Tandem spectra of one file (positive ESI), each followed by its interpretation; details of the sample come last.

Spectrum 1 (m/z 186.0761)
[60.0446,60] C2H6NO+ (C6H6O3 lost)
[84.0444,107] C4H6NO+ (C4H6O3 lost)
[85.0285,20]
[96.0444,77] C5H6NO+ (C3H6O3 lost)
[97.0287,20]
[98.0600,193] C5H8NO+ (C3H4O3 lost)
[108.0446,22]
[114.0548,58] C5H8NO2+ (C3H4O2 lost)
[116.0706,48] C5H10NO2+ (C3H2O2 lost)
[124.0393,231] C6H6NO2+ (C2H6O2 lost)
[126.0550,999] C6H8NO2+ (C2H4O2 lost)
[127.0392,42] C6H7O3+ (C2H5NO lost)
[138.0549,80] C7H8NO2+ (CH4O2 lost)
[140.0707,92] C7H10NO2+ (CH2O2 lost)
[144.0655,612] C6H10NO3+ (C2H2O lost)
[156.0653,54] C7H10NO3+ (CH2O lost)
[168.0655,306] C8H10NO3+ (H2O lost)
[186.0761,239] C8H12NO4+ precursor
The ion is C8H12NO4+. (p = 1.00). Retention 7.0 min.

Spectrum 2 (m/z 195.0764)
[70.0651,23]
[84.0445,16]
[125.0709,754] C6H9N2O+ (C3H2O2 lost)
[136.0390,28]
[153.0658,253] C7H9N2O2+ (C2H2O lost)
[171.0762,17]
[195.0762,999] C9H11N2O3+ precursor
The ion is C9H11N2O3+. (p = 1.00). Retention 7.1 min.

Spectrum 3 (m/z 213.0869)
[70.0651,26]
[125.0709,211] C6H9N2O+ (C3H4O3 lost)
[153.0658,120] C7H9N2O2+ (C2H4O2 lost)
[195.0395,22]
[195.0765,999] C9H11N2O3+ (H2O lost)
[213.0876,142] C9H13N2O4+ precursor
The ion is C9H13N2O4+. Class: Carboxylic acids and derivatives. (p = 1.00). Retention 7.0 min.

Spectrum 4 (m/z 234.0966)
[56.0497,67] C3H6N+ (C6H10O6 lost)
[74.0601,352] C3H8NO+ (C6H8O5 lost)
[84.0807,126] C5H10N+ (C4H6O6 lost)
[87.0440,322] C4H7O2+ (C5H9NO4 lost)
[88.0212,130]
[102.0547,451] C4H8NO2+ (C5H8O4 lost)
[113.0594,102] C6H9O2+ (C3H7NO4 lost)
[115.0390,581] C5H7O3+ (C4H9NO3 lost)
[120.0654,964] C4H10NO3+ (C5H6O3 lost)
[128.0705,296] C6H10NO2+ (C3H6O4 lost)
[152.0706,249] C8H10NO2+ (CH6O4 lost)
[162.0505,254]
[170.0650,152] C4H12NO6+ (C5H4 lost)
[170.0811,573] C8H12NO3+ (CH2O2 + H2O lost)
[174.0580,508]
[180.0653,556] C9H10NO3+ (3 H2O lost)
[188.0739,835]
[188.0919,712] C8H14NO4+ (CH2O2 lost)
[188.1272,437]
[198.0760,999] C9H12NO4+ (2 H2O lost)
[216.0626,254] C9H12O6+•
[216.0868,271] C9H14NO5+ (H2O lost)
Ion C9H16NO6+, likely [M+H]+ of C9H15NO6; structure open. Class: Carboxylic acids and derivatives. (p = 0.99). Retention 7.1 min.
Chance of each structure for C9H15NO6 [M+H]+: CC(O)C(NC(=O)CCCC(=O)O)C(=O)O (in silico), p=0.13 | something else, p=0.87

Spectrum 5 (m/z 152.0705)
[59.0732,23]
[82.0650,32] C5H8N+ (C3H2O2 lost)
[96.0190,23]
[106.0647,20]
[107.0492,20]
[107.9599,60]
[110.0601,519] C6H8NO+ (C2H2O lost)
[124.0756,87] C7H10NO+ (CO lost)
[129.0209,26]
[134.0600,22] C8H8NO+ (H2O lost)
[146.9968,32]
[152.0706,999] C8H10NO2+ precursor
The ion is C8H10NO2+. (p = 1.00). Retention 7.1 min.

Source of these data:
Organism or sample type: Homo sapiens
Method: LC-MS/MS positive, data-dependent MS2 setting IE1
Material: meconium
Data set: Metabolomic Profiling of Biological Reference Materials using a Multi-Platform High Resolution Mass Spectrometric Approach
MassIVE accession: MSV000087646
